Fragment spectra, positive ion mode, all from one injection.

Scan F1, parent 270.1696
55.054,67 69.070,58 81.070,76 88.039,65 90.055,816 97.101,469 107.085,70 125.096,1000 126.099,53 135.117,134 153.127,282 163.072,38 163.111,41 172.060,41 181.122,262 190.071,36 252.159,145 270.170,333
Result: Ion formula C14H24NO4+; adduct and structure open. Class: Carboxylic acids and derivatives. Retention 218 s.
Annotated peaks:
- 55.054 C4H7+
- 69.070 C5H9+
- 81.070 C6H9+
- 88.039 C3H6NO2+
- 90.055 C3H8NO2+
- 97.101 C7H13+
- 107.085 C8H11+
- 125.096 C8H13O+
- 135.117 C10H15+
- 153.127 C10H17O+
- 163.111 C11H15O+
- 172.060 C7H10NO4+ (loss of C7H14)
- 181.122 C11H17O2+ (loss of C3H7NO2)
- 252.159 C14H22NO3+ (loss of H2O)
- 270.170 C14H24NO4+ precursor

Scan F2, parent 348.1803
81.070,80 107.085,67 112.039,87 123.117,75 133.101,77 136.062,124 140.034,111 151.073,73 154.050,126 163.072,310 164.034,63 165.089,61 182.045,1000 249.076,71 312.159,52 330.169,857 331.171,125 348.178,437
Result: Likely formula C19H25NO5 ([M+H]+, ion C19H26NO5+). Retention 219 s.
Annotated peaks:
- 81.070 C6H9+
- 107.085 C8H11+
- 112.039 C5H6NO2+
- 123.117 C9H15+
- 133.101 C10H13+
- 140.034 C6H6NO3+
- 154.050 C7H8NO3+
- 164.034 C8H6NO3+
- 182.045 C8H8NO4+
- 249.076 C13H13O5+ (loss of C6H13N)
- 312.159 C19H22NO3+ (loss of 2 H2O)
- 330.169 C19H24NO4+ (loss of H2O)
- 348.178 C19H26NO5+ precursor

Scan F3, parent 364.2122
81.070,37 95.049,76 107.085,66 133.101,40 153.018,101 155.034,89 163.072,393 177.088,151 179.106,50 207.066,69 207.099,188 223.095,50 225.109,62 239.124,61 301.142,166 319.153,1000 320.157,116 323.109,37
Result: Ion formula C20H30NO5+; adduct and structure open. Retention 219 s.
Annotated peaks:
- 95.049 C6H7O+
- 107.085 C8H11+
- 133.101 C10H13+
- 153.018 C7H5O4+
- 155.034 C7H7O4+
- 179.106 C11H15O2+
- 223.095 C12H15O4+
- 301.142 C18H21O4+ (loss of C2H9NO)
- 319.153 C18H23O5+ (loss of C2H7N)

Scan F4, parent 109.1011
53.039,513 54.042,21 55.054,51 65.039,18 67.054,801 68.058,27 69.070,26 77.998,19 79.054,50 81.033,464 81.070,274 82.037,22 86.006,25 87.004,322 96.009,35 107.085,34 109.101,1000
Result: Ion formula C8H13+; adduct and structure open. Retention 219 s.
Annotated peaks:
- 53.039 C4H5+ (loss of C4H8)
- 55.054 C4H7+ (loss of C4H6)
- 67.054 C5H7+ (loss of C3H6)
- 79.054 C6H7+ (loss of C2H6)
- 81.070 C6H9+ (loss of C2H4)
- 109.101 C8H13+ precursor

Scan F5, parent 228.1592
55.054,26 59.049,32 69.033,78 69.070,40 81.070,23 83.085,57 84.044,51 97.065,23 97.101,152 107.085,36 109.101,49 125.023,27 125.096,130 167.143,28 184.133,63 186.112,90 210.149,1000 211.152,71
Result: Likely formula C12H21NO3 ([M+H]+, ion C12H22NO3+). Retention 221 s.
Annotated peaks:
- 69.033 C4H5O+
- 83.085 C6H11+
- 84.044 C4H6NO+
- 97.101 C7H13+
- 109.101 C8H13+
- 125.096 C8H13O+
- 184.133 C10H18NO2+ (loss of C2H4O)
- 186.112 C9H16NO3+ (loss of C3H6)
- 210.149 C12H20NO2+ (loss of H2O)

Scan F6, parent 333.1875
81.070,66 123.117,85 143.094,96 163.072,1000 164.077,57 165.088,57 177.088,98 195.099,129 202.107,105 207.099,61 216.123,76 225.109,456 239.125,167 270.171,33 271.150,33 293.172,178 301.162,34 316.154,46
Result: Likely formula C12H24N6O5 ([M+H]+, ion C12H25N6O5+). Retention 221 s.
Ranked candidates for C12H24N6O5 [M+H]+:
- COCN(COC)c1nc(NCO)nc(N(COC)COC)n1, p=47%
- COCNc1nc(N(CO)COC)nc(N(COC)COC)n1, p=30%
- none of these, p=23%
Annotated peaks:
- 81.070 C6H9+
- 163.072 C6H7N6+
- 165.088 C6H9N6+
- 177.088 C7H9N6+
- 202.107 C9H16NO4+
- 239.125 C9H15N6O2+ (loss of C3H10O3)

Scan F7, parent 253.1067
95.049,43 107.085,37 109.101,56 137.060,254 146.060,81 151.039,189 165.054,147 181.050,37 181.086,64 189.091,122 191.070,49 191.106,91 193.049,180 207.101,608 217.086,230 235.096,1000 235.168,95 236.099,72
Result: Likely formula C13H16O5 ([M+H]+, ion C13H17O5+). Retention 222 s.
Annotated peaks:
- 95.049 C6H7O+
- 109.101 C8H13+
- 137.060 C8H9O2+
- 151.039 C8H7O3+
- 165.054 C9H9O3+ (loss of C4H8O2)
- 181.086 C10H13O3+ (loss of C3H4O2)
- 189.091 C12H13O2+ (loss of CH2O2 + H2O)
- 191.070 C11H11O3+ (loss of C2H6O2)
- 191.106 C12H15O2+ (loss of CH2O3)
- 193.049 C10H9O4+ (loss of C3H8O)
- 207.101 C12H15O3+ (loss of CH2O2)
- 217.086 C13H13O3+ (loss of 2 H2O)
- 235.096 C13H15O4+ (loss of H2O)

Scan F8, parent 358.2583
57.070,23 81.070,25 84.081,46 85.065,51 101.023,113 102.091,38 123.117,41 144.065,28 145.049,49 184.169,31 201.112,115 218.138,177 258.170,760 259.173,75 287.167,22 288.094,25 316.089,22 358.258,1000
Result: Likely formula C19H35NO5 ([M+H]+, ion C19H36NO5+). Retention 223 s.
Ranked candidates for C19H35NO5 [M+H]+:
- CCCCOC(=O)CCC(=O)OCCN1C(C)(C)CC(O)CC1(C)C (in silico), p=20%
- CC(C)COC(=O)CCC(=O)OCCN1C(C)(C)CC(O)CC1(C)C (in silico), p=3%
- none of these, p=77%
Annotated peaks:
- 84.081 C5H10N+
- 85.065 C5H9O+
- 101.023 C4H5O3+
- 102.091 C5H12NO+
- 123.117 C9H15+
- 145.049 C6H9O4+
- 184.169 C11H22NO+
- 201.112 C10H17O4+
- 218.138 C10H20NO4+
- 258.170 C13H24NO4+
- 358.258 C19H36NO5+ precursor

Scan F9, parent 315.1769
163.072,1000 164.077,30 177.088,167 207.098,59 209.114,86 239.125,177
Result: Ion formula C12H23N6O4+; adduct and structure open. This ion alone may not settle the call. Retention 224 s.
Annotated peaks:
- 163.072 C6H7N6+
- 209.114 C8H13N6O+
- 239.125 C9H15N6O2+ (loss of C3H8O2)

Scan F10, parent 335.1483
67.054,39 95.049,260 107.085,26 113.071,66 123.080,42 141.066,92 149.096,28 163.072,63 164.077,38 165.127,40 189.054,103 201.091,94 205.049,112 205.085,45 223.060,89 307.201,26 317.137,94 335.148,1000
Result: Likely formula C18H22O6 ([M+H]+, ion C18H23O6+). Retention 224 s.
Annotated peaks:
- 67.054 C5H7+
- 95.049 C6H7O+
- 107.085 C8H11+
- 123.080 C8H11O+
- 149.096 C10H13O+
- 165.127 C11H17O+
- 189.054 C11H9O3+
- 201.091 C13H13O2+
- 205.049 C11H9O4+
- 205.085 C12H13O3+
- 223.060 C11H11O5+
- 317.137 C18H21O5+ (loss of H2O)
- 335.148 C18H23O6+ precursor

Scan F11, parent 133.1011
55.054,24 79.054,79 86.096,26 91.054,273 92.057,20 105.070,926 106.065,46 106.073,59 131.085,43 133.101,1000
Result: Ion formula C10H13+; adduct and structure open. Retention 225 s.
Annotated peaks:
- 79.054 C6H7+ (loss of C4H6)
- 91.054 C7H7+ (loss of C3H6)
- 105.070 C8H9+ (loss of C2H4)
- 133.101 C10H13+ precursor

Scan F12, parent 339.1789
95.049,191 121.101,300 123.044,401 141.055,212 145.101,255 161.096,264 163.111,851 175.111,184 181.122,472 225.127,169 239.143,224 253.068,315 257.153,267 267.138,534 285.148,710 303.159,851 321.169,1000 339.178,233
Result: Ion formula C18H27O6+; adduct and structure open. Retention 225 s.
Annotated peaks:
- 95.049 C6H7O+
- 121.101 C9H13+
- 123.044 C7H7O2+
- 141.055 C7H9O3+
- 145.101 C11H13+
- 161.096 C11H13O+
- 163.111 C11H15O+
- 175.111 C12H15O+
- 181.122 C11H17O2+
- 225.127 C16H17O+
- 239.143 C17H19O+
- 257.153 C17H21O2+ (loss of CH6O4)
- 267.138 C18H19O2+ (loss of H8O4)
- 285.148 C18H21O3+ (loss of 3 H2O)
- 303.159 C18H23O4+ (loss of 2 H2O)
- 321.169 C18H25O5+ (loss of H2O)
- 339.178 C18H27O6+ precursor

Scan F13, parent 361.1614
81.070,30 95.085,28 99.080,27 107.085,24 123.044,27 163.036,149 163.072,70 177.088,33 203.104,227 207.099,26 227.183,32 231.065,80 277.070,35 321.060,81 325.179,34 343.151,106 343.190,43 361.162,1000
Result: Likely formula C18H26O6 ([M+Na]+, ion C18H26NaO6+). Retention 225 s.
Annotated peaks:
- 81.070 C6H9+
- 95.085 C7H11+
- 99.080 C6H11O+
- 107.085 C8H11+
- 123.044 C7H7O2+
- 163.036 C7H8NaO3+
- 163.072 C8H12NaO2+
- 177.088 C9H14NaO2+
- 203.104 C11H16NaO2+
- 207.099 C10H16NaO3+
- 343.151 C18H24NaO5+ (loss of H2O)
- 361.162 C18H26NaO6+ precursor

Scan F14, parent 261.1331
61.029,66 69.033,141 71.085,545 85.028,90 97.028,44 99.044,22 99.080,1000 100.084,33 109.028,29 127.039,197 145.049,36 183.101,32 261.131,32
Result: Ion formula C12H21O6+; adduct and structure open. Retention 227 s.
Annotated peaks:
- 61.029 C2H5O2+
- 69.033 C4H5O+
- 71.085 C5H11+
- 85.028 C4H5O2+
- 97.028 C5H5O2+
- 99.080 C6H11O+
- 127.039 C6H7O3+
- 261.131 C12H21O6+ precursor

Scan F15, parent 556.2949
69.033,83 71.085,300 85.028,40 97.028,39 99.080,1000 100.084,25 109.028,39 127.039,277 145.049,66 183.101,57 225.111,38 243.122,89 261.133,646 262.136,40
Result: Likely formula C24H42O13 ([M+NH4]+, ion C24H46NO13+). Class: Saccharolipids. Retention 227 s.
Ranked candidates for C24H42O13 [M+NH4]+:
- CCC(C)CC(=O)OC1C(CO)OC(OC2(CO)OC(CO)C(O)C2O)C(OC(=O)CC(C)CC)C1O, p=8%
- CCCCCC(=O)OC1C(O)OC(COC2OC(CO)C(OC(=O)CCCCC)C(O)C2O)C(O)C1O, p=4%
- CCCCCC(=O)OCC1OC(OC2OC(COC(=O)CCCCC)C(O)C(O)C2O)C(O)C(O)C1O, p=4%
- CCCCCC(=O)OC1C(O)C(O)OC(COC2OC(CO)C(O)C(OC(=O)CCCCC)C2O)C1O, p=3%
- none of these, p=81%
Annotated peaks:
- 69.033 C4H5O+
- 71.085 C5H11+
- 85.028 C4H5O2+
- 99.080 C6H11O+
- 127.039 C6H7O3+
- 145.049 C6H9O4+
- 183.101 C10H15O3+
- 243.122 C12H19O5+
- 261.133 C12H21O6+

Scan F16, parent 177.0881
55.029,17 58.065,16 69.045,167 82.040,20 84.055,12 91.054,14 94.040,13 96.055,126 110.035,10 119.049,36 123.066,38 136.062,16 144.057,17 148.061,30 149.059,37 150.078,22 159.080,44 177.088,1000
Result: Ion formula probably C7H9N6+. Retention 228 s.
Annotated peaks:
- 55.029 C2H3N2+
- 69.045 C3H5N2+
- 82.040 C3H4N3+ (loss of C4H5N3)
- 84.055 C3H6N3+ (loss of C4H3N3)
- 94.040 C4H4N3+ (loss of C3H5N3)
- 96.055 C4H6N3+ (loss of C3H3N3)
- 123.066 C5H7N4+ (loss of C2H2N2)
- 136.062 C5H6N5+ (loss of C2H3N)
- 148.061 C6H6N5+ (loss of CH3N)
- 150.078 C6H8N5+ (loss of HCN)
- 177.088 C7H9N6+ precursor

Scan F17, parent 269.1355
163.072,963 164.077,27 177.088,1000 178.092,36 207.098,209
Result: Ion formula C12H22NaO5+; adduct and structure open. This ion alone may not settle the call. Retention 229 s.
Annotated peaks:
- 163.072 C8H12NaO2+
- 177.088 C9H14NaO2+ (loss of C3H8O3)
- 207.098 C10H16NaO3+ (loss of C2H6O2)

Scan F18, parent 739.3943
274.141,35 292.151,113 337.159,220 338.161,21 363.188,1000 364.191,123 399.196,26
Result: Unassigned. Retention 230 s.

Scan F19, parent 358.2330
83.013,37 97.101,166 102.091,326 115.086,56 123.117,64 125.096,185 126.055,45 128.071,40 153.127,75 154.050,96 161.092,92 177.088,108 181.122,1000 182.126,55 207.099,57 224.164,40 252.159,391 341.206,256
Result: Likely formula C17H28N2O5 ([M+NH4]+, ion C17H32N3O5+). Retention 231 s.
Annotated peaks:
- 97.101 C7H13+
- 102.091 C5H12NO+
- 115.086 C5H11N2O+
- 123.117 C9H15+
- 125.096 C8H13O+
- 126.055 C6H8NO2+
- 153.127 C10H17O+
- 154.050 C7H8NO3+
- 161.092 C6H13N2O3+
- 181.122 C11H17O2+
- 224.164 C13H22NO2+
- 252.159 C14H22NO3+
- 341.206 C17H29N2O5+ (loss of NH3)

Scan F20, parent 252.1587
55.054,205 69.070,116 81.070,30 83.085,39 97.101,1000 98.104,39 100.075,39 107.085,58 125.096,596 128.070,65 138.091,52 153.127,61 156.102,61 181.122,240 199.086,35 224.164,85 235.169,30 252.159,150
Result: Ion formula C14H22NO3+; adduct and structure open. Retention 232 s.
Annotated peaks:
- 55.054 C4H7+
- 69.070 C5H9+
- 97.101 C7H13+
- 107.085 C8H11+
- 125.096 C8H13O+
- 128.070 C6H10NO2+
- 138.091 C8H12NO+
- 153.127 C10H17O+ (loss of C4H5NO2)
- 156.102 C8H14NO2+ (loss of C6H8O)
- 181.122 C11H17O2+ (loss of C3H5NO)
- 224.164 C13H22NO2+ (loss of CO)
- 252.159 C14H22NO3+ precursor

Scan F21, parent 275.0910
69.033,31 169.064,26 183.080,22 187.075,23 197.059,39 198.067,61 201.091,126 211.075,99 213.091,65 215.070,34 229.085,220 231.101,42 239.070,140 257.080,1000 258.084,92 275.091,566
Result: Ion formula C15H15O5+; adduct and structure open. Class: Benzopyrans. Retention 233 s.
Annotated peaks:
- 201.091 C13H13O2+ (loss of C2H2O3)
- 211.075 C14H11O2+ (loss of CH2O2 + H2O)
- 213.091 C14H13O2+ (loss of CH2O3)
- 229.085 C14H13O3+ (loss of CH2O2)
- 231.101 C14H15O3+ (loss of CO2)
- 239.070 C15H11O3+ (loss of 2 H2O)
- 257.080 C15H13O4+ (loss of H2O)
- 275.091 C15H15O5+ precursor

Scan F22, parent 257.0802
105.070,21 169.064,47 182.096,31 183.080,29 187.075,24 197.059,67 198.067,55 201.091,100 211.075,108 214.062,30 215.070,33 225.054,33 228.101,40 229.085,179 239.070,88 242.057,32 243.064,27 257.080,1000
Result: Ion formula C15H13O4+; adduct and structure open. Co-elutes with F21, which gives this ion as a fragment: possibly formed in the source. Retention 233 s.
Annotated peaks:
- 105.070 C8H9+
- 169.064 C12H9O+ (loss of C3H4O3)
- 183.080 C13H11O+ (loss of C2H2O3)
- 187.075 C12H11O2+ (loss of C3H2O2)
- 197.059 C13H9O2+ (loss of C2H4O2)
- 198.067 C13H10O2+•
- 201.091 C13H13O2+ (loss of C2O2)
- 211.075 C14H11O2+ (loss of CH2O2)
- 214.062 C13H10O3+•
- 215.070 C13H11O3+ (loss of C2H2O)
- 225.054 C14H9O3+ (loss of CH4O)
- 229.085 C14H13O3+ (loss of CO)
- 239.070 C15H11O3+ (loss of H2O)
- 242.057 C14H10O4+•
- 243.064 C14H11O4+ (loss of CH2)
- 257.080 C15H13O4+ precursor

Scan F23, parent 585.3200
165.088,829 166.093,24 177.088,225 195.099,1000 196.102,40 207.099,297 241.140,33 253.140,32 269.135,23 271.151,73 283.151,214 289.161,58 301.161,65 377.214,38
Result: Not annotated. Retention 234 s.

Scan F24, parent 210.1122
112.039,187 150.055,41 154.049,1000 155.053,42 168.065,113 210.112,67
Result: Likely formula C11H15NO3 ([M+H]+, ion C11H16NO3+). Retention 234 s.
Annotated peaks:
- 112.039 C5H6NO2+ (loss of C6H10O)
- 150.055 C8H8NO2+ (loss of C3H8O)
- 154.049 C7H8NO3+ (loss of C4H8)
- 168.065 C8H10NO3+ (loss of C3H6)
- 210.112 C11H16NO3+ precursor

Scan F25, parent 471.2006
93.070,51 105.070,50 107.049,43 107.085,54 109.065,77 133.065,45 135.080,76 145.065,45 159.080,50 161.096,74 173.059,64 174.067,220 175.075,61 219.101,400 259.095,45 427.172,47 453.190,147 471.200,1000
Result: Ion formula C26H31O8+; adduct and structure open. Retention 234 s.
Annotated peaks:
- 93.070 C7H9+
- 105.070 C8H9+
- 107.049 C7H7O+
- 107.085 C8H11+
- 109.065 C7H9O+
- 133.065 C9H9O+
- 135.080 C9H11O+
- 145.065 C10H9O+
- 159.080 C11H11O+
- 161.096 C11H13O+
- 173.059 C11H9O2+
- 174.067 C11H10O2+•
- 175.075 C11H11O2+
- 219.101 C13H15O3+
- 259.095 C15H15O4+
- 453.190 C26H29O7+ (loss of H2O)
- 471.200 C26H31O8+ precursor

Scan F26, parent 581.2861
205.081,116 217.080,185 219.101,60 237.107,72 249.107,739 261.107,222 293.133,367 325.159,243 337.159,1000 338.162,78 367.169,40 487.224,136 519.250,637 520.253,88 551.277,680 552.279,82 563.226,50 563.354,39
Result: Unknown. Retention 234 s.

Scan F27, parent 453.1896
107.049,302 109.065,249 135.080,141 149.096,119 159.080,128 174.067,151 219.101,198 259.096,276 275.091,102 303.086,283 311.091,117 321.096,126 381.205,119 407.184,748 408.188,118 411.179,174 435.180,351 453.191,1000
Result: Ion formula C26H29O7+; adduct and structure open. Retention 235 s.
Annotated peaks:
- 107.049 C7H7O+
- 109.065 C7H9O+
- 135.080 C9H11O+
- 149.096 C10H13O+
- 159.080 C11H11O+
- 174.067 C11H10O2+•
- 219.101 C13H15O3+
- 259.096 C15H15O4+
- 275.091 C15H15O5+
- 303.086 C16H15O6+
- 311.091 C18H15O5+
- 321.096 C16H17O7+
- 381.205 C24H29O4+ (loss of C2O3)
- 407.184 C25H27O5+ (loss of CH2O2)
- 411.179 C24H27O6+ (loss of C2H2O)
- 435.180 C26H27O6+ (loss of H2O)
- 453.191 C26H29O7+ precursor

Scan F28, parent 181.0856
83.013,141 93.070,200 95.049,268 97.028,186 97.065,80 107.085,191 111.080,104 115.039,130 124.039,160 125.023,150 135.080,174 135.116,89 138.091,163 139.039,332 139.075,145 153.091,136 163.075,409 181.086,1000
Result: Ion formula C10H13O3+; adduct and structure open. Retention 236 s.
Annotated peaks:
- 83.013 C4H3O2+ (loss of C6H10O)
- 93.070 C7H9+ (loss of C3H4O3)
- 95.049 C6H7O+ (loss of C4H6O2)
- 97.028 C5H5O2+ (loss of C5H8O)
- 97.065 C6H9O+ (loss of C4H4O2)
- 107.085 C8H11+ (loss of C2H2O3)
- 111.080 C7H11O+ (loss of C3H2O2)
- 115.039 C5H7O3+ (loss of C5H6)
- 125.023 C6H5O3+ (loss of C4H8)
- 135.080 C9H11O+ (loss of CH2O2)
- 139.039 C7H7O3+ (loss of C3H6)
- 139.075 C8H11O2+ (loss of C2H2O)
- 153.091 C9H13O2+ (loss of CO)
- 163.075 C10H11O2+ (loss of H2O)
- 181.086 C10H13O3+ precursor

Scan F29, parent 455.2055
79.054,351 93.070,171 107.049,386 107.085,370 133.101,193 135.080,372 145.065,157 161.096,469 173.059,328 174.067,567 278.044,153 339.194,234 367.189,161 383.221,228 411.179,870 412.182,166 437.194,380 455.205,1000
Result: Ion formula C26H31O7+; adduct and structure open. Retention 237 s.
Annotated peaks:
- 79.054 C6H7+
- 93.070 C7H9+
- 107.049 C7H7O+
- 107.085 C8H11+
- 133.101 C10H13+
- 135.080 C9H11O+
- 145.065 C10H9O+
- 161.096 C11H13O+
- 173.059 C11H9O2+
- 174.067 C11H10O2+•
- 339.194 C22H27O3+
- 367.189 C23H27O4+ (loss of C3H4O3)
- 383.221 C24H31O4+ (loss of C2O3)
- 411.179 C24H27O6+ (loss of C2H4O)
- 437.194 C26H29O6+ (loss of H2O)
- 455.205 C26H31O7+ precursor

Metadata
Species: Alternaria
Mass spectrometer: Q Exactive
Study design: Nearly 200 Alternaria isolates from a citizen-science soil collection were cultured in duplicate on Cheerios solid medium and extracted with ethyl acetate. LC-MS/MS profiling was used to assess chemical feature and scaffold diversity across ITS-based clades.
Extract: ethyl acetate
Material: fungal culture extract
Time: 3 weeks
Method: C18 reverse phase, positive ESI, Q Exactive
Project: Chemical and Genetic Fungal Diversity
Repository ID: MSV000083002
